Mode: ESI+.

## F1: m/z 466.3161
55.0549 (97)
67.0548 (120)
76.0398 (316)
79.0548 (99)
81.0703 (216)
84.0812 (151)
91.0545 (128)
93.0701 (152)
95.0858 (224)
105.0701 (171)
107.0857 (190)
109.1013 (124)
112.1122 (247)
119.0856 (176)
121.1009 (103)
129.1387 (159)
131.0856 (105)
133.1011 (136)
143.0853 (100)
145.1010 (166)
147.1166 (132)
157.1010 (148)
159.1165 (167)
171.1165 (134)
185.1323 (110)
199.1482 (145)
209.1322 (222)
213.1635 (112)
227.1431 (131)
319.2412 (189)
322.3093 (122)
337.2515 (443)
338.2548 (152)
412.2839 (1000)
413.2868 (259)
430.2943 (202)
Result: Level 2: glycocholic acid | C26H43NO6 | [M+H]+ | C(O)(CCC(C)C1CCC2C3C(O)CC4CC(O)CCC4(C)C3CC(O)C12C)=NCC(=O)O. (Steroids and steroid derivatives). It comes off at 2.6 min.
Peaks: 430.2943: C26H40NO4+ (2 H2O lost); 412.2839: C26H38NO3+ (3 H2O lost); 319.2412: C24H31+; 227.1431: C16H19O+; 213.1635: C16H21+; 209.1322: C16H17+; 199.1482: C15H19+; 185.1323: C14H17+; 171.1165: C13H15+; 159.1165: C12H15+; 157.1010: C12H13+; 147.1166: C11H15+; 145.1010: C11H13+; 143.0853: C11H11+; 133.1011: C10H13+; 131.0856: C10H11+; 121.1009: C9H13+; 119.0856: C9H11+; 109.1013: C8H13+; 107.0857: C8H11+; 105.0701: C8H9+; 95.0858: C7H11+; 93.0701: C7H9+; 91.0545: C7H7+; 81.0703: C6H9+; 79.0548: C6H7+; 76.0398: C2H6NO2+; 67.0548: C5H7+; 55.0549: C4H7+

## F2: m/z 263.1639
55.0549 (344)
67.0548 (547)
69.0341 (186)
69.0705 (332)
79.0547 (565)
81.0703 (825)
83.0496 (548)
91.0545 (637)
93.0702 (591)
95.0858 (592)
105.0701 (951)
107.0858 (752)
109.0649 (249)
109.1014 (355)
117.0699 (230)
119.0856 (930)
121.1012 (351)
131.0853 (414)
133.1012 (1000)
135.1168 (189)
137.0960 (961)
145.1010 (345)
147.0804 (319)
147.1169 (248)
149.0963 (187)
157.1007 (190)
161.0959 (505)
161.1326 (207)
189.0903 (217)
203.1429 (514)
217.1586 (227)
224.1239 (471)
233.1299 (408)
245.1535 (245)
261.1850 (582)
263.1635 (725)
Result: Composition C16H23O3+; not identified further. It comes off at 2.7 min.
Peaks: 263.1635: precursor; 245.1535: C16H21O2+ (H2O lost); 217.1586: C15H21O+ (CH2O2 lost); 203.1429: C14H19O+ (C2H4O2 lost); 161.1326: C12H17+; 161.0959: C11H13O+; 157.1007: C12H13+; 149.0963: C10H13O+; 147.1169: C11H15+; 147.0804: C10H11O+; 145.1010: C11H13+; 137.0960: C9H13O+; 135.1168: C10H15+; 133.1012: C10H13+; 131.0853: C10H11+; 121.1012: C9H13+; 119.0856: C9H11+; 117.0699: C9H9+; 109.1014: C8H13+; 109.0649: C7H9O+; 107.0858: C8H11+; 105.0701: C8H9+; 95.0858: C7H11+; 93.0702: C7H9+; 91.0545: C7H7+; 83.0496: C5H7O+; 81.0703: C6H9+; 79.0547: C6H7+; 69.0705: C5H9+; 69.0341: C4H5O+; 67.0548: C5H7+; 55.0549: C4H7+

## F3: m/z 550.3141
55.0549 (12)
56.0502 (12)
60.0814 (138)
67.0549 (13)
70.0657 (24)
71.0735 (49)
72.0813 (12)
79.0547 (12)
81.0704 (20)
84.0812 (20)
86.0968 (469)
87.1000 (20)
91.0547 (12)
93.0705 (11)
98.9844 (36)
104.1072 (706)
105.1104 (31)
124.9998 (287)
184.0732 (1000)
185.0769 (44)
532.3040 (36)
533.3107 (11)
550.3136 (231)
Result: Composition C26H49NO9P+; not identified further. Class: Glycerophospholipids. It comes off at 2.7 min.
Peaks: 550.3136: precursor; 184.0732: C5H15NO4P+; 124.9998: C2H6O4P+; 104.1072: C5H14NO+; 86.0968: C5H12N+; 60.0814: C3H10N+

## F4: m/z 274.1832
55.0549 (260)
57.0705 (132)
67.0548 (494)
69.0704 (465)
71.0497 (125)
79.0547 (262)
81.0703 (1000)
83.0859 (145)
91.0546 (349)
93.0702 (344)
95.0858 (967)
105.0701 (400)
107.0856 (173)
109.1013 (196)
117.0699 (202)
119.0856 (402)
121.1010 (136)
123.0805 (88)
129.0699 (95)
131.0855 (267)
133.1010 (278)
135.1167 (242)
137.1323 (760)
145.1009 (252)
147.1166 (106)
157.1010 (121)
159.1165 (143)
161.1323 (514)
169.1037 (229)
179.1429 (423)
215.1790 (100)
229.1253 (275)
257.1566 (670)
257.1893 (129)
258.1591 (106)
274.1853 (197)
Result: Tentative composition C14H28NO2S+. It comes off at 2.6 min.
Peaks: 274.1853: precursor; 257.1566: C14H25O2S+ (NH3 lost); 229.1253: C12H21O2S+ (C2H7N lost); 179.1429: C12H19O+ (C2H9NOS lost); 161.1323: C12H17+; 159.1165: C12H15+; 147.1166: C11H15+; 145.1009: C11H13+; 137.1323: C10H17+; 135.1167: C10H15+; 133.1010: C10H13+; 131.0855: C10H11+; 129.0699: C10H9+; 123.0805: C8H11O+; 121.1010: C9H13+; 119.0856: C9H11+; 117.0699: C9H9+; 109.1013: C8H13+; 107.0856: C8H11+; 105.0701: C8H9+; 95.0858: C7H11+; 93.0702: C7H9+; 91.0546: C7H7+; 83.0859: C6H11+; 81.0703: C6H9+; 79.0547: C6H7+; 71.0497: C4H7O+; 69.0704: C5H9+; 67.0548: C5H7+; 57.0705: C4H9+; 55.0549: C4H7+

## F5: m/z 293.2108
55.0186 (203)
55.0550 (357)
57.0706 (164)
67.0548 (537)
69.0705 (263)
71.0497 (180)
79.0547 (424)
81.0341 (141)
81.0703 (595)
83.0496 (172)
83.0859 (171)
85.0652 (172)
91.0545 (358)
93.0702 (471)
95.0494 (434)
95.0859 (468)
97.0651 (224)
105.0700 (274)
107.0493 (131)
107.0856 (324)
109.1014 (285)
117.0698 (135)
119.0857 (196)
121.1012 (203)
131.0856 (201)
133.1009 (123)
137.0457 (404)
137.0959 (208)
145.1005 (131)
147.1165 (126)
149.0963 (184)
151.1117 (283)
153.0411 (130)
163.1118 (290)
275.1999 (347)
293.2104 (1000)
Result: Composition C18H29O3+; not identified further. Class: Fatty Acyls. It comes off at 2.5 min.
Peaks: 293.2104: precursor; 275.1999: C18H27O2+ (H2O lost); 163.1118: C11H15O+; 151.1117: C10H15O+; 149.0963: C10H13O+; 147.1165: C11H15+; 145.1005: C11H13+; 137.0959: C9H13O+; 133.1009: C10H13+; 131.0856: C10H11+; 121.1012: C9H13+; 119.0857: C9H11+; 117.0698: C9H9+; 109.1014: C8H13+; 107.0856: C8H11+; 107.0493: C7H7O+; 105.0700: C8H9+; 97.0651: C6H9O+; 95.0859: C7H11+; 95.0494: C6H7O+; 93.0702: C7H9+; 91.0545: C7H7+; 85.0652: C5H9O+; 83.0859: C6H11+; 83.0496: C5H7O+; 81.0703: C6H9+; 81.0341: C5H5O+; 79.0547: C6H7+; 71.0497: C4H7O+; 69.0705: C5H9+; 67.0548: C5H7+; 57.0706: C4H9+; 55.0550: C4H7+; 55.0186: C3H3O+

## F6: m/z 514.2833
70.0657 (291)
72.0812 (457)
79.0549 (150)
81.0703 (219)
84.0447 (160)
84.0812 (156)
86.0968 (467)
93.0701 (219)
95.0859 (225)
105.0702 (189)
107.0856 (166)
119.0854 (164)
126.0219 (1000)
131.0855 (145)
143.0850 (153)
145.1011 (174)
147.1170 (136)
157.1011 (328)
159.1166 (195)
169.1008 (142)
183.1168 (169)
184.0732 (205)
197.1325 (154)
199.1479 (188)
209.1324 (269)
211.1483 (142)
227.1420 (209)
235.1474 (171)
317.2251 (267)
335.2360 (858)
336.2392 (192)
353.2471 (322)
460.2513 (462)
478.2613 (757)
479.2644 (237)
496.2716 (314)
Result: Composition C26H44NO7S+; not identified further. Class: Steroids and steroid derivatives. It comes off at 2.5 min.
Candidates for C26H43NO7S [M+H]+, with the chance of each: 7-oxo-taurodeoxycholate, CC(CCC(=O)NCCS(=O)(=O)O)C1CCC2C3C(=O)CC4CC(O)CCC4(C)C3CC(O)C12C 0.20; none of these 0.80
Peaks: 496.2716: C26H42NO6S+ (H2O lost); 478.2613: C26H40NO5S+ (2 H2O lost); 460.2513: C26H38NO4S+ (3 H2O lost); 353.2471: C24H33O2+; 211.1483: C16H19+; 209.1324: C16H17+; 199.1479: C15H19+; 197.1325: C15H17+; 184.0732: C9H12O4+•; 183.1168: C14H15+; 169.1008: C13H13+; 159.1166: C12H15+; 157.1011: C12H13+; 147.1170: C11H15+; 145.1011: C11H13+; 143.0850: C11H11+; 131.0855: C10H11+; 126.0219: C2H8NO3S+; 119.0854: C9H11+; 107.0856: C8H11+; 105.0702: C8H9+; 95.0859: C7H11+; 93.0701: C7H9+; 86.0968: C5H12N+; 84.0812: C5H10N+; 84.0447: C4H6NO+; 81.0703: C6H9+; 79.0549: C6H7+; 72.0812: C4H10N+; 70.0657: C4H8N+

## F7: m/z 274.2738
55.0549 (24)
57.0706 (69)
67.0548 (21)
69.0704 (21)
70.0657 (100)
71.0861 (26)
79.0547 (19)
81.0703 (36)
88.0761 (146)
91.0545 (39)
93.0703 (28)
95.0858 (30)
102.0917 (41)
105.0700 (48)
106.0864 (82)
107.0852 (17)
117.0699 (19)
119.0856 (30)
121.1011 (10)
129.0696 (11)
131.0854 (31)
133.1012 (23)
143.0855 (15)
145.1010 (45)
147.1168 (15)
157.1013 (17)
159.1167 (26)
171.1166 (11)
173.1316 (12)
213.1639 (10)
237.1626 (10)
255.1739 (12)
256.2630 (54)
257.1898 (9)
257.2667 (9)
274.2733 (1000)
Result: Composition C16H36NO2+; not identified further. It comes off at 2.7 min.
Peaks: 274.2733: precursor; 256.2630: C16H34NO+ (H2O lost); 121.1011: C9H13+; 107.0852: C8H11+; 95.0858: C7H11+; 93.0703: C7H9+; 81.0703: C6H9+; 79.0547: C6H7+; 71.0861: C5H11+; 69.0704: C5H9+; 67.0548: C5H7+; 57.0706: C4H9+; 55.0549: C4H7+

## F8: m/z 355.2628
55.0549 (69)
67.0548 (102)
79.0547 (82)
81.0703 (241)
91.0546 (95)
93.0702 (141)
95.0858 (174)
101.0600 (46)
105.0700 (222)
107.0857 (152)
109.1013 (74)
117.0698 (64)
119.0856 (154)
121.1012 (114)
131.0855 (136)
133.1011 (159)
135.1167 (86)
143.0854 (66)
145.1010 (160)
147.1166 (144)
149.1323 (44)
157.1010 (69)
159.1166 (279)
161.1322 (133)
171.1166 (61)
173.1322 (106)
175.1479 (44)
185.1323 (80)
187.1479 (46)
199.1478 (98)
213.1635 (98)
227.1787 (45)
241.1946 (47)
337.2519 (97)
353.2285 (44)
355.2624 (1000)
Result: Composition C24H35O2+; not identified further. Class: Steroids and steroid derivatives. May be an in-source fragment. It comes off at 2.6 min.
Peaks: 355.2624: precursor; 337.2519: C24H33O+ (H2O lost); 241.1946: C18H25+; 213.1635: C16H21+; 199.1478: C15H19+; 187.1479: C14H19+; 185.1323: C14H17+; 175.1479: C13H19+; 173.1322: C13H17+; 171.1166: C13H15+; 161.1322: C12H17+; 159.1166: C12H15+; 157.1010: C12H13+; 149.1323: C11H17+; 147.1166: C11H15+; 145.1010: C11H13+; 143.0854: C11H11+; 135.1167: C10H15+; 133.1011: C10H13+; 131.0855: C10H11+; 121.1012: C9H13+; 119.0856: C9H11+; 117.0698: C9H9+; 109.1013: C8H13+; 107.0857: C8H11+; 105.0700: C8H9+; 101.0600: C5H9O2+; 95.0858: C7H11+; 93.0702: C7H9+; 91.0546: C7H7+; 81.0703: C6H9+; 79.0547: C6H7+; 67.0548: C5H7+; 55.0549: C4H7+

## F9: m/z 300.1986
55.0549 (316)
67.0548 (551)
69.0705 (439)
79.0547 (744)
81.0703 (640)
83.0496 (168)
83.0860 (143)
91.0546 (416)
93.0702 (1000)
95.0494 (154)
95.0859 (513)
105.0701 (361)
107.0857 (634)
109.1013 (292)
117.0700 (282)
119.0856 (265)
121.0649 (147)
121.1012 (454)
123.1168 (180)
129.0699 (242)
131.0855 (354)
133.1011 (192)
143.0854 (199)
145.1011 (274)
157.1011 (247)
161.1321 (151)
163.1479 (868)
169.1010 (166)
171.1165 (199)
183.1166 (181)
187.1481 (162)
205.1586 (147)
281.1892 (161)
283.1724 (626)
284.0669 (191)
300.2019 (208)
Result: Composition C16H30NO2S+; not identified further. It comes off at 2.7 min.
Peaks: 300.2019: precursor; 283.1724: C16H27O2S+ (NH3 lost); 205.1586: C14H21O+ (C2H9NOS lost); 187.1481: C14H19+; 171.1165: C13H15+; 163.1479: C12H19+; 161.1321: C12H17+; 157.1011: C12H13+; 145.1011: C11H13+; 143.0854: C11H11+; 133.1011: C10H13+; 131.0855: C10H11+; 129.0699: C10H9+; 123.1168: C9H15+; 121.1012: C9H13+; 121.0649: C8H9O+; 119.0856: C9H11+; 117.0700: C9H9+; 109.1013: C8H13+; 107.0857: C8H11+; 105.0701: C8H9+; 95.0859: C7H11+; 95.0494: C6H7O+; 93.0702: C7H9+; 91.0546: C7H7+; 83.0860: C6H11+; 83.0496: C5H7O+; 81.0703: C6H9+; 79.0547: C6H7+; 69.0705: C5H9+; 67.0548: C5H7+; 55.0549: C4H7+

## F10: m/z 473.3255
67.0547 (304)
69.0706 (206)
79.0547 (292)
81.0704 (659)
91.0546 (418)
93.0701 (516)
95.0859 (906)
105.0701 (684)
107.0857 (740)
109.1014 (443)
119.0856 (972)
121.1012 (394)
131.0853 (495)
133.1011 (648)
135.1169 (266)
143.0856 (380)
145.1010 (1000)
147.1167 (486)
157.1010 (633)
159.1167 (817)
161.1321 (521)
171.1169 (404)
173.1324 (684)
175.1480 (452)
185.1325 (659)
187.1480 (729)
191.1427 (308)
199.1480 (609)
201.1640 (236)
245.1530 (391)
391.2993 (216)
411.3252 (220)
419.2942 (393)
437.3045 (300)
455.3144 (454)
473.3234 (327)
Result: Composition C29H45O5+; not identified further. It comes off at 2.7 min.
Peaks: 473.3234: precursor; 455.3144: C29H43O4+ (H2O lost); 437.3045: C29H41O3+ (2 H2O lost); 419.2942: C29H39O2+ (3 H2O lost); 411.3252: C28H43O2+ (CH2O3 lost); 391.2993: C28H39O+ (CH6O4 lost); 245.1530: C16H21O2+; 201.1640: C15H21+; 199.1480: C15H19+; 191.1427: C13H19O+; 187.1480: C14H19+; 185.1325: C14H17+; 175.1480: C13H19+; 173.1324: C13H17+; 171.1169: C13H15+; 161.1321: C12H17+; 159.1167: C12H15+; 157.1010: C12H13+; 147.1167: C11H15+; 145.1010: C11H13+; 143.0856: C11H11+; 135.1169: C10H15+; 133.1011: C10H13+; 131.0853: C10H11+; 121.1012: C9H13+; 119.0856: C9H11+; 109.1014: C8H13+; 107.0857: C8H11+; 105.0701: C8H9+; 95.0859: C7H11+; 93.0701: C7H9+; 91.0546: C7H7+; 81.0704: C6H9+; 79.0547: C6H7+; 69.0706: C5H9+; 67.0547: C5H7+

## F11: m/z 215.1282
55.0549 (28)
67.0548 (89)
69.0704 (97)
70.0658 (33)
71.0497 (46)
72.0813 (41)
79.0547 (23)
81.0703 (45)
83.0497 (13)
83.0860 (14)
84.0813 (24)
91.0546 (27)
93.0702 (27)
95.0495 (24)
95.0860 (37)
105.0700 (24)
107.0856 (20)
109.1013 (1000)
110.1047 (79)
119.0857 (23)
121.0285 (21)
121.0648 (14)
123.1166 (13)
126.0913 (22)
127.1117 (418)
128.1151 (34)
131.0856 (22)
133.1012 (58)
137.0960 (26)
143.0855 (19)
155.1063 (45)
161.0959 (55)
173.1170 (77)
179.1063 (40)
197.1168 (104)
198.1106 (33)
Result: Ion C11H19O4+, likely [M+H]+ of C11H18O4; structure open. It comes off at 2.5 min.
Peaks: 197.1168: C11H17O3+ (H2O lost); 173.1170: C9H17O3+ (C2H2O lost); 161.0959: C11H13O+ (3 H2O lost); 155.1063: C9H15O2+ (C2H4O2 lost); 133.1012: C10H13+ (CH6O4 lost); 127.1117: C8H15O+ (C3H4O3 lost); 109.1013: C8H13+; 81.0703: C6H9+; 71.0497: C4H7O+; 69.0704: C5H9+; 67.0548: C5H7+

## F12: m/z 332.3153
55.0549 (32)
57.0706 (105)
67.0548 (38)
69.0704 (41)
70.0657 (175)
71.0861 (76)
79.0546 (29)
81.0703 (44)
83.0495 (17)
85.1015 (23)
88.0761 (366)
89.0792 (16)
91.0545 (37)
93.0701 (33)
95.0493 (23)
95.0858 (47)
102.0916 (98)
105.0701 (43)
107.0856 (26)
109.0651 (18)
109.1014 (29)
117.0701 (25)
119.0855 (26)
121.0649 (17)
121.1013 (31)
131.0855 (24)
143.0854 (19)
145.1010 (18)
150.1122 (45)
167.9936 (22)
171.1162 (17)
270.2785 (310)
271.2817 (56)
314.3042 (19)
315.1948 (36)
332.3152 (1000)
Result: Tentative composition C19H42NO3+. It comes off at 2.7 min.
Peaks: 332.3152: precursor; 270.2785: C17H36NO+ (C2H6O2 lost); 150.1122: C6H16NO3+; 121.1013: C9H13+; 119.0855: C9H11+; 109.1014: C8H13+; 109.0651: C7H9O+; 107.0856: C8H11+; 105.0701: C8H9+; 95.0858: C7H11+; 95.0493: C6H7O+; 93.0701: C7H9+; 91.0545: C7H7+; 85.1015: C6H13+; 83.0495: C5H7O+; 81.0703: C6H9+; 79.0546: C6H7+; 71.0861: C5H11+; 69.0704: C5H9+; 67.0548: C5H7+; 57.0706: C4H9+; 55.0549: C4H7+

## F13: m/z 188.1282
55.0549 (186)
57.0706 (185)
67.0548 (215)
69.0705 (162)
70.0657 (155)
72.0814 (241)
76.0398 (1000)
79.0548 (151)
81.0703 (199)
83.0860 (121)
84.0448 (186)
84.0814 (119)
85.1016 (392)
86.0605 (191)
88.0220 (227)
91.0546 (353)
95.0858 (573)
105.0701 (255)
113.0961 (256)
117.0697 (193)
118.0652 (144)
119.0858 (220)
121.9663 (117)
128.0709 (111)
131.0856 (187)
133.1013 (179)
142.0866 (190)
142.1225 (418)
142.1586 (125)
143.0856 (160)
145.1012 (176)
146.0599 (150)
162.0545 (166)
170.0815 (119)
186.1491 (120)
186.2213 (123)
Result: Ion C9H18NO3+, likely [M+H]+ of C9H17NO3; structure open. It comes off at 2.5 min.
Peaks: 142.1225: C8H16NO+ (CH2O2 lost); 142.0866: C7H12NO2+ (C2H6O lost); 128.0709: C6H10NO2+ (C3H8O lost); 118.0652: C8H8N+ (CH10O3 lost); 117.0697: C9H9+ (H9NO3 lost); 113.0961: C7H13O+ (C2H5NO2 lost); 105.0701: C8H9+ (CH9NO3 lost); 95.0858: C7H11+ (C2H7NO3 lost); 91.0546: C7H7+ (C2H11NO3 lost); 86.0605: C4H8NO+; 85.1016: C6H13+; 84.0814: C5H10N+; 84.0448: C4H6NO+; 83.0860: C6H11+; 81.0703: C6H9+; 79.0548: C6H7+; 76.0398: C2H6NO2+; 72.0814: C4H10N+; 70.0657: C4H8N+; 69.0705: C5H9+; 67.0548: C5H7+; 57.0706: C4H9+; 55.0549: C4H7+

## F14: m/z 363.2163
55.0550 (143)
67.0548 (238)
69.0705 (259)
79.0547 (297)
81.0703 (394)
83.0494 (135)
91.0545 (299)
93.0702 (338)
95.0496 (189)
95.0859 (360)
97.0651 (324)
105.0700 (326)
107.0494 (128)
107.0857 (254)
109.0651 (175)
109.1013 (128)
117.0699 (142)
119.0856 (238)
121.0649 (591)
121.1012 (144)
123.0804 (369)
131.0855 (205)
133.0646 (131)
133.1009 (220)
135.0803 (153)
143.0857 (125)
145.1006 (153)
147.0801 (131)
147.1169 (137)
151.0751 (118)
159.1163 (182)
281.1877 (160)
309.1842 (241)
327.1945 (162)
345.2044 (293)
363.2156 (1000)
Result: Ion C21H31O5+, likely [M+H]+ of C21H30O5; structure open. Class: Steroids and steroid derivatives. It comes off at 2.6 min.
Peaks: 363.2156: precursor; 309.1842: C21H25O2+ (3 H2O lost); 159.1163: C12H15+; 151.0751: C9H11O2+; 147.1169: C11H15+; 147.0801: C10H11O+; 145.1006: C11H13+; 143.0857: C11H11+; 135.0803: C9H11O+; 133.1009: C10H13+; 133.0646: C9H9O+; 131.0855: C10H11+; 123.0804: C8H11O+; 121.1012: C9H13+; 121.0649: C8H9O+; 119.0856: C9H11+; 117.0699: C9H9+; 109.1013: C8H13+; 109.0651: C7H9O+; 107.0857: C8H11+; 107.0494: C7H7O+; 105.0700: C8H9+; 97.0651: C6H9O+; 95.0859: C7H11+; 95.0496: C6H7O+; 93.0702: C7H9+; 91.0545: C7H7+; 83.0494: C5H7O+; 81.0703: C6H9+; 79.0547: C6H7+; 69.0705: C5H9+; 67.0548: C5H7+; 55.0550: C4H7+

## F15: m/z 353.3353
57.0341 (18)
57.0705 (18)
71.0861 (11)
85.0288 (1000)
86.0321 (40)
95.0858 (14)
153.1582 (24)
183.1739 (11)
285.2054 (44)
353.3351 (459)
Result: No confident match or formula. It comes off at 2.7 min.

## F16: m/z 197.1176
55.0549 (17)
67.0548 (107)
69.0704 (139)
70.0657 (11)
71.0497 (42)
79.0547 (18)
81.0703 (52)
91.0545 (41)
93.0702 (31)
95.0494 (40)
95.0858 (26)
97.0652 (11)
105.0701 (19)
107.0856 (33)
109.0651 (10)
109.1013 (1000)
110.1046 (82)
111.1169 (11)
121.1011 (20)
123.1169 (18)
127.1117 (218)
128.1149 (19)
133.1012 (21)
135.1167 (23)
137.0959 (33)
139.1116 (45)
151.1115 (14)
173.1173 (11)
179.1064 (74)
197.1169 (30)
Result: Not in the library, but it fragments like FA 9:2 offset by +42.0106 = +C2H2O. 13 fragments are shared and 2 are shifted. That gives C11H16O3 ([M+H]+). The scaffold is a hypothesis. It comes off at 2.4 min.
Peaks: 197.1169: precursor; 179.1064: C11H15O2+ (H2O lost); 151.1115: C10H15O+ (CH2O2 lost); 137.0959: C9H13O+ (C2H4O2 lost); 109.1013: C8H13+ (C3H4O3 lost); 109.0651: C7H9O+ (C4H8O2 lost); 107.0856: C8H11+ (C3H6O3 lost); 97.0652: C6H9O+; 95.0858: C7H11+; 95.0494: C6H7O+; 93.0702: C7H9+; 91.0545: C7H7+; 81.0703: C6H9+; 79.0547: C6H7+; 71.0497: C4H7O+; 69.0704: C5H9+; 67.0548: C5H7+; 55.0549: C4H7+

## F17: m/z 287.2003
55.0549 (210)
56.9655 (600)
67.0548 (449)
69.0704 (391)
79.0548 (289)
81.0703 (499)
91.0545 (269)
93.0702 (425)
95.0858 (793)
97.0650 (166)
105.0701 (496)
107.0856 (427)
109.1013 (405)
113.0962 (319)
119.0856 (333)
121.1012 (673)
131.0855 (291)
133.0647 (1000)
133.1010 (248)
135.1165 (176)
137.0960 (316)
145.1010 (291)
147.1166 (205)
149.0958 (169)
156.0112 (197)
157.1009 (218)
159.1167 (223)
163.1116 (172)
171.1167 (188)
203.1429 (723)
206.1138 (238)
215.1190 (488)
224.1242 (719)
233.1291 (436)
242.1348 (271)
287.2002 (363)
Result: Composition C19H27O2+; not identified further. It comes off at 2.6 min.
Peaks: 287.2002: precursor; 203.1429: C14H19O+ (C5H8O lost); 171.1167: C13H15+; 163.1116: C11H15O+; 159.1167: C12H15+; 157.1009: C12H13+; 149.0958: C10H13O+; 147.1166: C11H15+; 145.1010: C11H13+; 137.0960: C9H13O+; 135.1165: C10H15+; 133.1010: C10H13+; 133.0647: C9H9O+; 131.0855: C10H11+; 121.1012: C9H13+; 119.0856: C9H11+; 113.0962: C7H13O+; 109.1013: C8H13+; 107.0856: C8H11+; 105.0701: C8H9+; 97.0650: C6H9O+; 95.0858: C7H11+; 93.0702: C7H9+; 91.0545: C7H7+; 81.0703: C6H9+; 79.0548: C6H7+; 69.0704: C5H9+; 67.0548: C5H7+; 55.0549: C4H7+

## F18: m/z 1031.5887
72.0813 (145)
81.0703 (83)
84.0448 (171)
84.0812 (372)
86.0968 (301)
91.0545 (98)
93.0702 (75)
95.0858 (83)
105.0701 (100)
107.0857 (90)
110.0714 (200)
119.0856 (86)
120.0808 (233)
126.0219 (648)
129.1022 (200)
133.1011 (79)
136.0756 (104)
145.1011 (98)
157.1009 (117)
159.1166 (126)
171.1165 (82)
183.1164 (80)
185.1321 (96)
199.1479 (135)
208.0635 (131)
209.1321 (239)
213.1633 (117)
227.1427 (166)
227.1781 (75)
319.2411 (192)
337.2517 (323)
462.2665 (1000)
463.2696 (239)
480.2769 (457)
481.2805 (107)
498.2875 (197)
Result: Composition C52H91N2O14S2+; not identified further. Class: Steroids and steroid derivatives. It comes off at 2.6 min.
Candidates for C26H45NO7S [2M+H]+, with the chance of each: Taurocholic acid, CC(CCC(=O)NCCS(=O)(=O)O)C1CCC2C3C(O)CC4CC(O)CCC4(C)C3CC(O)C12C 0.30; none of these 0.70
Peaks: 319.2411: C16H35N2O2S+; 227.1427: C16H19O+; 213.1633: C16H21+; 199.1479: C15H19+; 185.1321: C14H17+; 183.1164: C14H15+; 171.1165: C13H15+; 159.1166: C12H15+; 157.1009: C12H13+; 145.1011: C11H13+; 136.0756: C8H10NO+; 133.1011: C10H13+; 129.1022: C6H13N2O+; 126.0219: C2H8NO3S+; 120.0808: C8H10N+; 119.0856: C9H11+; 107.0857: C8H11+; 105.0701: C8H9+; 95.0858: C7H11+; 93.0702: C7H9+; 91.0545: C7H7+; 86.0968: C5H12N+; 84.0812: C5H10N+; 84.0448: C4H6NO+; 81.0703: C6H9+; 72.0813: C4H10N+

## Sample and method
Species: Mus musculus
Mass spectrometer: Q Exactive Plus
Method: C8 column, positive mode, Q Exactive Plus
Health: acute Chagas disease
Time: 17 days after infection
Treatment: infected, benznidazole
Material: liver
Strain: C3H/HeJ
Title: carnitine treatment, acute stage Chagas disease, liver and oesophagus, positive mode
